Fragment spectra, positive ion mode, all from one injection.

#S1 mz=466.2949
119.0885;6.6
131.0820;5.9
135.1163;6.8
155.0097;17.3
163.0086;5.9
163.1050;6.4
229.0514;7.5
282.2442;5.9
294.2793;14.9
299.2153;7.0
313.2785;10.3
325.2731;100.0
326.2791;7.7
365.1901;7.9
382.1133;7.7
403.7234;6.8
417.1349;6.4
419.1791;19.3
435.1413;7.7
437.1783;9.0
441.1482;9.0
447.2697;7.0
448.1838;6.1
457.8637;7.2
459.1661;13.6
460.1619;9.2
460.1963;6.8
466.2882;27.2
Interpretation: [M+H]+ of LPE 17:1, C22H44NO7P (rule-based lipid annotation). Observed at 342 s.
Peaks: 135.1163 C10H15+; 155.0097 C3H8O5P+; 294.2793 C19H36NO+; 325.2731 C20H37O3+; 466.2882 C22H45NO7P+ precursor

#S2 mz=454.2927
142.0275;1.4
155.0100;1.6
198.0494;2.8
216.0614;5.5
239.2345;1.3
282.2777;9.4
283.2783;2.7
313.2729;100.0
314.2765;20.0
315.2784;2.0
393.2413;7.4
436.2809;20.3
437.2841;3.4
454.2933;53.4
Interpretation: lysophosphatidylethanolamine; LPE 16:0; C21H44NO7P; [M+H]+. Observed at 347 s.
Peaks: 216.0614 C5H15NO6P+; 282.2777 C18H36NO+; 313.2729 C19H37O3+; 436.2809 C21H43NO6P+; 454.2933 C21H45NO7P+ precursor

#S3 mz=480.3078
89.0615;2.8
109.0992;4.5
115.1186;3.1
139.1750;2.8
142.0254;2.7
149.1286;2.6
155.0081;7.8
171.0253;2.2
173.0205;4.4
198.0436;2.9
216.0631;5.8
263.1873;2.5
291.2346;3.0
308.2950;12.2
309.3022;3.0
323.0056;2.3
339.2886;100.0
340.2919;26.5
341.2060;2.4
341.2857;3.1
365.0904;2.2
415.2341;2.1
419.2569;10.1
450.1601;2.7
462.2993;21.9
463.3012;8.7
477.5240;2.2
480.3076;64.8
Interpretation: Level 3: LPE 18:1 | C23H46NO7P | [M+H]+. Observed at 357 s.
Peaks: 173.0205 C3H10O6P+; 308.2950 C20H38NO+; 339.2886 C21H39O3+; 480.3076 C23H47NO7P+ precursor

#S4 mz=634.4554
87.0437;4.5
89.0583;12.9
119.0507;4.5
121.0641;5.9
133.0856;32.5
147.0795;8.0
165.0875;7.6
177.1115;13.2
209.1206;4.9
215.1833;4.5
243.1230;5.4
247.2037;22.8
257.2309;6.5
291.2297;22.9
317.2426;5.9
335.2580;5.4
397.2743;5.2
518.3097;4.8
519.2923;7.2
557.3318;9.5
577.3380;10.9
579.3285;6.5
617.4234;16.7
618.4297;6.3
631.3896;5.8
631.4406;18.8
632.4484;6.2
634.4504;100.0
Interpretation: Nonoxynol-9, CCCCCCCCCc1ccc(OCCOCCOCCOCCOCCOCCOCCOCCOCCO)cc1 or a close isomer (C33H60O10, [M+NH4]+). Observed at 383 s.
Chance of each structure for C33H60O10 [M+NH4]+: Nonoxynol-9, CCCCCCCCCc1ccc(OCCOCCOCCOCCOCCOCCOCCOCCOCCO)cc1, p=0.24; CCC(C)CC(C)(CC)c1ccc(OCCOCCOCCOCCOCCOCCOCCOCCOCCO)cc1, p=0.08; CCC(C)CCC(CC)c1ccc(OCCOCCOCCOCCOCCOCCOCCOCCOCCO)cc1, p=0.04; CCCCCC(C)(CC)c1ccc(OCCOCCOCCOCCOCCOCCOCCOCCOCCO)cc1, p=0.03; something else, p=0.61
Peaks: 87.0437 C4H7O2+; 89.0583 C4H9O2+; 121.0641 C8H9O+; 133.0856 C6H13O3+; 147.0795 C10H11O+; 177.1115 C8H17O4+; 243.1230 C15H17NO2+•; 247.2037 C17H27O+; 291.2297 C19H31O2+; 335.2580 C21H35O3+; 617.4234 C33H61O10+; 634.4504 C33H64NO10+ precursor

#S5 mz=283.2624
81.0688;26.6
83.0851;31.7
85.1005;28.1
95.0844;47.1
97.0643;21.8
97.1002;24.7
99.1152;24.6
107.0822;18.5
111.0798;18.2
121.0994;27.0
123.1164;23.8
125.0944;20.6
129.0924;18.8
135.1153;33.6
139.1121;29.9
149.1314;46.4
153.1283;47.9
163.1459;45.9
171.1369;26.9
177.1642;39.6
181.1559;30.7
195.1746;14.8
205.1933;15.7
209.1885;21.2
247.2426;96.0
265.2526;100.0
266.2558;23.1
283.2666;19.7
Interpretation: Ion formula C18H35O2+; adduct and structure open. Class: Fatty Acyls. Observed at 384 s.
Peaks: 81.0688 C6H9+; 83.0851 C6H11+; 85.1005 C6H13+; 95.0844 C7H11+; 97.0643 C6H9O+; 97.1002 C7H13+; 99.1152 C7H15+; 111.0798 C7H11O+; 123.1164 C9H15+; 125.0944 C8H13O+; 135.1153 C10H15+; 149.1314 C11H17+; 171.1369 C10H19O2+; 205.1933 C15H25+; 209.1885 C14H25O+; 265.2526 C18H33O+

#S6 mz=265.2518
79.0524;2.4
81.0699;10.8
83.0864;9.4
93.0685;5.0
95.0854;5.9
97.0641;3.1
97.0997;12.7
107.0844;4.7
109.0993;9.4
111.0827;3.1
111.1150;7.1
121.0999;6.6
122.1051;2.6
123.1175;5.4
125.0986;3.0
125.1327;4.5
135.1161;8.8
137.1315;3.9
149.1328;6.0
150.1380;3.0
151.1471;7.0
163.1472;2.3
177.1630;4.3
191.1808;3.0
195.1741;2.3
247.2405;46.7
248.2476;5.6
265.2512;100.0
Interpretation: Ion formula C18H33O+; adduct and structure open. Class: Fatty Acyls. Observed at 386 s.
Peaks: 81.0699 C6H9+; 93.0685 C7H9+; 95.0854 C7H11+; 97.0641 C6H9O+; 97.0997 C7H13+; 107.0844 C8H11+; 121.0999 C9H13+; 125.1327 C9H17+; 135.1161 C10H15+; 137.1315 C10H17+; 151.1471 C11H19+; 163.1472 C12H19+; 177.1630 C13H21+; 195.1741 C13H23O+; 247.2405 C18H31+; 265.2512 C18H33O+ precursor

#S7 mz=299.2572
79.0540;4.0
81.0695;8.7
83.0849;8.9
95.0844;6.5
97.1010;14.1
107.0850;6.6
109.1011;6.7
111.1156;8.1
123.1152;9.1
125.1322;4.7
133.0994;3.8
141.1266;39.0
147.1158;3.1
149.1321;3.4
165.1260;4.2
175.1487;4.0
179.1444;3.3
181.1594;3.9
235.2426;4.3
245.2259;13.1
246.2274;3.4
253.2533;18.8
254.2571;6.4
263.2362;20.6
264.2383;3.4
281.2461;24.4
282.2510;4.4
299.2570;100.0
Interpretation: Ion formula C18H35O3+; adduct and structure open. Class: Fatty Acyls. Observed at 396 s.
Peaks: 79.0540 C6H7+; 81.0695 C6H9+; 83.0849 C6H11+; 95.0844 C7H11+; 97.1010 C7H13+; 107.0850 C8H11+; 109.1011 C8H13+; 111.1156 C8H15+; 123.1152 C9H15+; 125.1322 C9H17+; 133.0994 C10H13+; 141.1266 C9H17O+; 147.1158 C11H15+; 149.1321 C11H17+; 245.2259 C18H29+; 263.2362 C18H31O+; 281.2461 C18H33O2+; 299.2570 C18H35O3+ precursor

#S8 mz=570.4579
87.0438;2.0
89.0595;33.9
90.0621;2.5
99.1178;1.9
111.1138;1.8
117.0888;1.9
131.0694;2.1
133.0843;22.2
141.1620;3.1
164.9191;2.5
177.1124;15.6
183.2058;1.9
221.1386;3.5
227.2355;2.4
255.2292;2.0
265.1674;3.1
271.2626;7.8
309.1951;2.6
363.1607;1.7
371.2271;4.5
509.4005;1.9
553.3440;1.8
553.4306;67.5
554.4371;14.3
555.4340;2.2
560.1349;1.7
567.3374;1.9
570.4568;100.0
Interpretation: Likely formula C29H60O9 ([M+NH4]+, ion C29H64NO9+). Class: Organooxygen compounds. Observed at 415 s.
Chance of each structure for C29H60O9 [M+NH4]+: CCCCCCCCCCCCCOCCOCCOCCOCCOCCOCCOCCOCCO, p=0.33; CC(C)CCCCCCCCCCOCCOCCOCCOCCOCCOCCOCCOCCO, p=0.07; something else, p=0.60
Peaks: 89.0595 C4H9O2+; 133.0843 C6H13O3+; 141.1620 C10H21+; 271.2626 C17H35O2+; 371.2271 C16H35O9+; 553.4306 C29H61O9+; 570.4568 C29H64NO9+ precursor

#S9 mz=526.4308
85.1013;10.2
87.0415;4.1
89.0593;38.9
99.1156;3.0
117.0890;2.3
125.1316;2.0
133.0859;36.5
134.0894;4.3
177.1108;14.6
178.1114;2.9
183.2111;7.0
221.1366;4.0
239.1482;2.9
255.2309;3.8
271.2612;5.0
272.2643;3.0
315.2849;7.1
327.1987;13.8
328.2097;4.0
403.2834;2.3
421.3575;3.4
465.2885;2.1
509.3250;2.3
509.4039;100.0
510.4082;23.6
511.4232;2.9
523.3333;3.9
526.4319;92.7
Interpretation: Likely formula C27H56O8 ([M+NH4]+, ion C27H60NO8+). Observed at 416 s.
Chance of each structure for C27H56O8 [M+NH4]+: CCCCCCCCCCCCCOCCOCCOCCOCCOCCOCCOCCO, p=0.23; CC(C)CCCCCCCCCCOCCOCCOCCOCCOCCOCCOCCO, p=0.16; something else, p=0.61
Peaks: 85.1013 C6H13+; 271.2612 C17H35O2+; 327.1987 C14H31O8+; 509.4039 C27H57O8+; 526.4319 C27H60NO8+ precursor

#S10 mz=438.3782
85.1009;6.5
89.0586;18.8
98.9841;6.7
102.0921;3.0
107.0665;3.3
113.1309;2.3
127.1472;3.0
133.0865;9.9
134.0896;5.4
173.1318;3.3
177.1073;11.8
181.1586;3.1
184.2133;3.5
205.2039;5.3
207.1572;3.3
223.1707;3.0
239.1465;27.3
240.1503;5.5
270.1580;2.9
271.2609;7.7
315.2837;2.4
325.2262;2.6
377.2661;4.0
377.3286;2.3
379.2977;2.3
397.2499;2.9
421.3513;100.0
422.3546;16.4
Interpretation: Likely formula C23H48O6 ([M+NH4]+, ion C23H52NO6+). Class: Organooxygen compounds. Observed at 419 s.
Chance of each structure for C23H48O6 [M+NH4]+: 2-[2-[2-[2-(2-tridecoxyethoxy)ethoxy]ethoxy]ethoxy]ethanol, CCCCCCCCCCCCCOCCOCCOCCOCCOCCO, p=0.37; CCCCCCCCCCC(C)COCCOCCOCCOCCOCCO (in silico), p=0.03; something else, p=0.60
Peaks: 85.1009 C6H13+; 239.1465 C10H23O6+; 421.3513 C23H49O6+

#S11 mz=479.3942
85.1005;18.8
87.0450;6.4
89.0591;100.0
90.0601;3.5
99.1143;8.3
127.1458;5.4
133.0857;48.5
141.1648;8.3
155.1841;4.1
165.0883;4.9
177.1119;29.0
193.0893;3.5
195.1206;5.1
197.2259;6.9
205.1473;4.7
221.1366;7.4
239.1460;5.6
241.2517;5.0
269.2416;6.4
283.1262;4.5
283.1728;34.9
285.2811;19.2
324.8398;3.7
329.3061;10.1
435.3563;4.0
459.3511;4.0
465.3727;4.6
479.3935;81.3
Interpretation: Likely formula C26H54O7 ([M+H]+, ion C26H55O7+). Observed at 436 s.
Chance of each structure for C26H54O7 [M+H]+: 3,6,9,12,15,18-Hexaoxadotriacontan-1-ol, CCCCCCCCCCCCCCOCCOCCOCCOCCOCCOCCO, p=0.47; something else, p=0.53
Peaks: 85.1005 C6H13+; 195.1206 C8H19O5+; 197.2259 C14H29+; 239.1460 C10H23O6+; 241.2517 C16H33O+; 283.1728 C12H27O7+; 479.3935 C26H55O7+ precursor

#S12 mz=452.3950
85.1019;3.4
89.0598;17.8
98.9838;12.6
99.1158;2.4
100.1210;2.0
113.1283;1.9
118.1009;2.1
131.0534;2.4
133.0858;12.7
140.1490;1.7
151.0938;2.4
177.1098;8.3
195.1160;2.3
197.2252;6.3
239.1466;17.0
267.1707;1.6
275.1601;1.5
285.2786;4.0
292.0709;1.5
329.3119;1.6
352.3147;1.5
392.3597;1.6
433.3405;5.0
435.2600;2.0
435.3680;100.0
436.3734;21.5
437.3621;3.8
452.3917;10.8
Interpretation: Ion formula C24H54NO6+; adduct and structure open. This ion alone may not settle the call. Observed at 437 s.
Peaks: 197.2252 C14H29+; 239.1466 C10H23O6+; 435.3680 C24H51O6+; 452.3917 C24H54NO6+ precursor

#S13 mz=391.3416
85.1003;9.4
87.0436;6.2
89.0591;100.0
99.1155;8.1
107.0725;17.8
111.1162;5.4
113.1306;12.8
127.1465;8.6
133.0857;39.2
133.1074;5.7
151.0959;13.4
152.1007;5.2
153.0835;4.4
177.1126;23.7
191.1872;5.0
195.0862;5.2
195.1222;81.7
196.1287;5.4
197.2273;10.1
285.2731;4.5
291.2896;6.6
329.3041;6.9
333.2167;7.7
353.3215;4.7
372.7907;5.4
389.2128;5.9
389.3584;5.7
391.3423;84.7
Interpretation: Likely formula C22H46O5 ([M+H]+, ion C22H47O5+). Class: Organooxygen compounds. Observed at 440 s.
Chance of each structure for C22H46O5 [M+H]+: 2-[2-[2-(2-tetradecoxyethoxy)ethoxy]ethoxy]ethanol, CCCCCCCCCCCCCCOCCOCCOCCOCCO, p=0.48; something else, p=0.52
Peaks: 85.1003 C6H13+; 87.0436 C4H7O2+; 99.1155 C7H15+; 111.1162 C8H15+; 127.1465 C9H19+; 151.0959 C6H15O4+; 195.1222 C8H19O5+; 329.3041 C20H41O3+; 391.3423 C22H47O5+ precursor

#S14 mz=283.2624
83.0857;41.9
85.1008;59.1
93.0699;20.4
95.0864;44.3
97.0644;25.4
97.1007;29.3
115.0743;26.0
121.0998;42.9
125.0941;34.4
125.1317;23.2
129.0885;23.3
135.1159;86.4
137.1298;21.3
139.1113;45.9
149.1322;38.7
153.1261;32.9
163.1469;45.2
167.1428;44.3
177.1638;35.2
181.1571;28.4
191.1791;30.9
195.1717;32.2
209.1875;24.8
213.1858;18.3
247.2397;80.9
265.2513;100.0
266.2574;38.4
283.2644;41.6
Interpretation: Ion formula C18H35O2+; adduct and structure open. Observed at 461 s.
Peaks: 83.0857 C6H11+; 85.1008 C6H13+; 93.0699 C7H9+; 97.0644 C6H9O+; 97.1007 C7H13+; 115.0743 C6H11O2+; 121.0998 C9H13+; 125.1317 C9H17+; 135.1159 C10H15+; 139.1113 C9H15O+; 149.1322 C11H17+; 153.1261 C10H17O+; 167.1428 C11H19O+; 181.1571 C12H21O+; 209.1875 C14H25O+; 247.2397 C18H31+; 265.2513 C18H33O+; 283.2644 C18H35O2+ precursor

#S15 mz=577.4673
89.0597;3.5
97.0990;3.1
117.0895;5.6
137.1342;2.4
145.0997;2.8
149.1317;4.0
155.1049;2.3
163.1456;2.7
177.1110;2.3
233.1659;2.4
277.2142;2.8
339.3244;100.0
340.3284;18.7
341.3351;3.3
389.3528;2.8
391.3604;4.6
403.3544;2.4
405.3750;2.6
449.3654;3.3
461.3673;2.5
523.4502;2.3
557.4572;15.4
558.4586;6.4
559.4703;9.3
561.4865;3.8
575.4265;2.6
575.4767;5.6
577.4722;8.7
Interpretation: Likely formula C32H64O8 ([M+H]+, ion C32H65O8+). Observed at 519 s.
Chance of each structure for C32H64O8 [M+H]+: CCCCCCCCCCCCCCCCCC(=O)OCCCCOCCOCCOCCOCCOCCO, p=0.19; CCCCCCCCCCCCCCCCCCCC(=O)OCCOCCOCCOCCOCCOCCO (in silico), p=0.13; CCCCCCCCC=CCCCCCCCCOCCOCCOCCOCCOCCOCCOCCO, p=0.03; something else, p=0.65
Peaks: 117.0895 C6H13O2+; 149.1317 C11H17+; 339.3244 C22H43O2+

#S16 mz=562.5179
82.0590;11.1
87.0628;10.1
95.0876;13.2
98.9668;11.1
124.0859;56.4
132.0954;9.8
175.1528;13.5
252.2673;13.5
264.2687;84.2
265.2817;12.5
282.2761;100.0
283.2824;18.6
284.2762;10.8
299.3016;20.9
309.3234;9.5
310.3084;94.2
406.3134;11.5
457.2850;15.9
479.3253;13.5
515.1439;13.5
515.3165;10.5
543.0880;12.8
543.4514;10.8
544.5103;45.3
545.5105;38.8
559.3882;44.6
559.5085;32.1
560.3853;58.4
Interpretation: [M+H]+ of Cer 18:1;O2/18:2, C36H67NO3 (rule-based lipid annotation). Observed at 568 s.
Peaks: 252.2673 C17H34N+; 264.2687 C18H34N+; 282.2761 C18H36NO+; 310.3084 C20H40NO+; 545.5105 C36H67NO2+•

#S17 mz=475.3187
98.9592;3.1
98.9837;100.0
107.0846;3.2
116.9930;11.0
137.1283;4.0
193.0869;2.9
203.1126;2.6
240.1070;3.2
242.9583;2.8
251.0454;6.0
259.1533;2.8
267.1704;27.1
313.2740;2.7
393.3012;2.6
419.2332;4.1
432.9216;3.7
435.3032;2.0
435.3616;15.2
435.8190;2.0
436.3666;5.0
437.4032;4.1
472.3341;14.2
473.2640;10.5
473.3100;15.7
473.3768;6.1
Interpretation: No annotation. Observed at 578 s.

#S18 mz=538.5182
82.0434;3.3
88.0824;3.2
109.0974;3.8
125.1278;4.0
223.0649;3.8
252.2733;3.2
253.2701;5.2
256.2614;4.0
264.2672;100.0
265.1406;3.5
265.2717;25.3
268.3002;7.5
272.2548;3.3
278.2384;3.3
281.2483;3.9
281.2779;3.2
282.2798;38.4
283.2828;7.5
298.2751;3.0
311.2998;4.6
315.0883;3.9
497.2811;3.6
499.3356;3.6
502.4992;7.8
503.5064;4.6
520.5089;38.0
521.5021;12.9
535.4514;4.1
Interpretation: [M+H]+ of Cer 18:1;O2/16:0, C34H67NO3 (rule-based lipid annotation). Observed at 592 s.
Peaks: 256.2614 C16H34NO+; 264.2672 C18H34N+; 520.5089 C34H66NO2+

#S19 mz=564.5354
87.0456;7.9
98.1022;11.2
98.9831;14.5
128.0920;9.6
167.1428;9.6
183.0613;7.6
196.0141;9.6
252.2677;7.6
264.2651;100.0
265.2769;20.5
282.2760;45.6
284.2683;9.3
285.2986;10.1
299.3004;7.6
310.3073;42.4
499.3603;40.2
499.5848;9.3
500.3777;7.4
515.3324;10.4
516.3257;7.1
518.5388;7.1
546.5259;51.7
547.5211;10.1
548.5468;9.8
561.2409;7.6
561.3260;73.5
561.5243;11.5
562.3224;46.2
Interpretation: Head-group and chain ions give ceramide: Cer 18:1;O2/18:1, C36H69NO3, [M+H]+. Observed at 595 s.
Peaks: 167.1428 C11H19O+; 252.2677 C17H34N+; 282.2760 C18H36NO+; 310.3073 C20H40NO+

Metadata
Organism or sample type: Homo sapiens
Acquired on: maXis
Study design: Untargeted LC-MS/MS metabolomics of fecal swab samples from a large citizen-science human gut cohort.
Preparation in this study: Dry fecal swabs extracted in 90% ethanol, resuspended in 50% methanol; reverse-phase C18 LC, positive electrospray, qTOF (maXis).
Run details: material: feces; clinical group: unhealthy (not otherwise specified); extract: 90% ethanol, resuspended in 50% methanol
Study: AmericanGut3K dataset
Repository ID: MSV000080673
